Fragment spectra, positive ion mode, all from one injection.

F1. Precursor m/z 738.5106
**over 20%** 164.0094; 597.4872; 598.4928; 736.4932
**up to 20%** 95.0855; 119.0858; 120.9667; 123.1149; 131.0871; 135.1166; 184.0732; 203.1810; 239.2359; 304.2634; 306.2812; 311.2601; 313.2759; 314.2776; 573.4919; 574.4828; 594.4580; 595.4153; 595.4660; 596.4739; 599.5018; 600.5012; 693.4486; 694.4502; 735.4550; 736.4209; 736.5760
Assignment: Lipid: PE 36:5 (C41H72NO8P, [M+H]+). tR 10.8 min.
Fragment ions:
  693.4486 = C39H66O8P+
  599.5018 = C39H67O4+
  595.4153 = C34H60O6P+
  574.4828 = C36H64NO4+
  573.4919 = C40H63NO+•
  313.2759 = C22H35N+•
  304.2634 = C20H34NO+
  135.1166 = C10H15+
  119.0858 = C9H11+
  95.0855 = C7H11+

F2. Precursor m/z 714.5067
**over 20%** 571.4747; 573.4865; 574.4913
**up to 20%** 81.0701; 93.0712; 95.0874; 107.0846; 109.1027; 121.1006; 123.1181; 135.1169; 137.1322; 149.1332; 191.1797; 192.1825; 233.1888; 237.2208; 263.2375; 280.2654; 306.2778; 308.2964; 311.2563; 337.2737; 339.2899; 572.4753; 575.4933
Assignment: Fragments are those of a phosphatidylethanolamine. Mass fits PE 34:3, C39H72NO8P, as [M+H]+. tR 10.9 min.
Fragment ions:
  573.4865 = C37H65O4+
  571.4747 = C37H63O4+
  339.2899 = C21H39O3+
  308.2964 = C20H38NO+
  237.2208 = C16H29O+
  191.1797 = C14H23+
  149.1332 = C11H17+
  135.1169 = C10H15+

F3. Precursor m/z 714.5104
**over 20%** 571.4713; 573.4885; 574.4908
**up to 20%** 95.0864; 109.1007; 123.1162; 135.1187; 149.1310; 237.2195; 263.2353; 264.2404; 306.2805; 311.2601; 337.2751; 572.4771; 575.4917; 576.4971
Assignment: [M+H]+ of PE 34:3, C39H72NO8P (rule-based lipid annotation). tR 10.6 min.
Fragment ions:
  573.4885 = C37H65O4+
  571.4713 = C37H63O4+
  306.2805 = C20H36NO+
  95.0864 = C7H11+

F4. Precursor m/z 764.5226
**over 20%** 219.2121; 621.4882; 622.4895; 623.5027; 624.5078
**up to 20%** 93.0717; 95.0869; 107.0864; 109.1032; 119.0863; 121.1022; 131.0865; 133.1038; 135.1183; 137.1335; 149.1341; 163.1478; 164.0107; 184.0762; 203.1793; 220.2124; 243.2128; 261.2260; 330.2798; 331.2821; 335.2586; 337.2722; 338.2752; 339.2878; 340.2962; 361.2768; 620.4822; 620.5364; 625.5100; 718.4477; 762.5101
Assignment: PE 38:6, C43H74NO8P, [M+H]+; phosphatidylethanolamine by its class-specific fragments. tR 10.7 min.
Fragment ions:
  361.2768 = C26H35N+•
  335.2586 = C21H35O3+
  330.2798 = C22H36NO+
  203.1793 = C15H23+
  121.1022 = C9H13+
  119.0863 = C9H11+
  107.0864 = C8H11+

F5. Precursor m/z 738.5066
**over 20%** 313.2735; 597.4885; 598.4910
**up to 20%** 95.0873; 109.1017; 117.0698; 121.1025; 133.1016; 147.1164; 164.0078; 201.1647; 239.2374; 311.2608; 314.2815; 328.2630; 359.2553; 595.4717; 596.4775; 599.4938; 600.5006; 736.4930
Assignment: [M+H]+ of PE 36:5, C41H72NO8P (rule-based lipid annotation). tR 10.6 min.
Fragment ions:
  597.4885 = C39H65O4+
  313.2735 = C19H37O3+

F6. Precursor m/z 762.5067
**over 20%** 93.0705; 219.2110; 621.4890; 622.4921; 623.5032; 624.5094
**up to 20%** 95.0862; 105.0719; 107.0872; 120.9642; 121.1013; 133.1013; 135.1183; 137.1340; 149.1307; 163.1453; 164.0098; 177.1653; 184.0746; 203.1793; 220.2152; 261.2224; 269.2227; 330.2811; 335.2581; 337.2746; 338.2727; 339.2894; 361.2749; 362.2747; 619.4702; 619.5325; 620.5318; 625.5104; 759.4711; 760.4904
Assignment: The ion is C43H73NO8P+. Class: Glycerophospholipids. Confidence 0.97. tR 10.8 min.
Fragment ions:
  623.5032 = C41H67O4+
  621.4890 = C41H65O4+
  619.4702 = C34H68O7P+
  361.2749 = C23H37O3+
  339.2894 = C21H39O3+
  337.2746 = C21H37O3+
  335.2581 = C21H35O3+
  261.2224 = C18H29O+
  219.2110 = C16H27+
  203.1793 = C15H23+
  184.0746 = C5H15NO4P+
  133.1013 = C10H13+
  121.1013 = C9H13+
  95.0862 = C7H11+
  93.0705 = C7H9+

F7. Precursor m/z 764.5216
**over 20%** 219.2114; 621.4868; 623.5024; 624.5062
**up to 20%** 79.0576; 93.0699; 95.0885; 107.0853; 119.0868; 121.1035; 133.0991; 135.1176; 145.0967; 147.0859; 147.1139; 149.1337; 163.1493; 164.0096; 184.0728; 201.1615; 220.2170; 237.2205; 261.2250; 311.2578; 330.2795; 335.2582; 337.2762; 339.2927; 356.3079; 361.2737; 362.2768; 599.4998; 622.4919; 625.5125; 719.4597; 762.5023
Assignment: Lipid: PE 38:6 (C43H74NO8P, [M+H]+). tR 10.9 min.
Fragment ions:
  361.2737 = C23H37O3+
  335.2582 = C21H35O3+
  330.2795 = C22H36NO+
  219.2114 = C16H27+
  135.1176 = C10H15+
  107.0853 = C8H11+
  93.0699 = C7H9+

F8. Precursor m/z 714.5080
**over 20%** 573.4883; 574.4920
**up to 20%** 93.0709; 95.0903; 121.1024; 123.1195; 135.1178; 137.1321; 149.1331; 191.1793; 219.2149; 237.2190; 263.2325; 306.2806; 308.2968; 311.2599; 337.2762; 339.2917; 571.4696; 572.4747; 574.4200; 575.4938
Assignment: Fragments are those of a phosphatidylethanolamine. Mass fits PE 34:3, C39H72NO8P, as [M+H]+. Only the total of carbons and double bonds is known. tR 10.8 min.
Fragment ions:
  573.4883 = C37H65O4+
  306.2806 = C20H36NO+
  191.1793 = C14H23+
  149.1331 = C11H17+
  135.1178 = C10H15+
  93.0709 = C7H9+

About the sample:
Source given for the study: food metagenome
Acquired on: maXis
Method: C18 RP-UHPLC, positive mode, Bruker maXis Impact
Material: egg yolk, soft boiled, runny
Extract: ethanol
Food type: Egg_yolk_only_raw
Setting: food
Title: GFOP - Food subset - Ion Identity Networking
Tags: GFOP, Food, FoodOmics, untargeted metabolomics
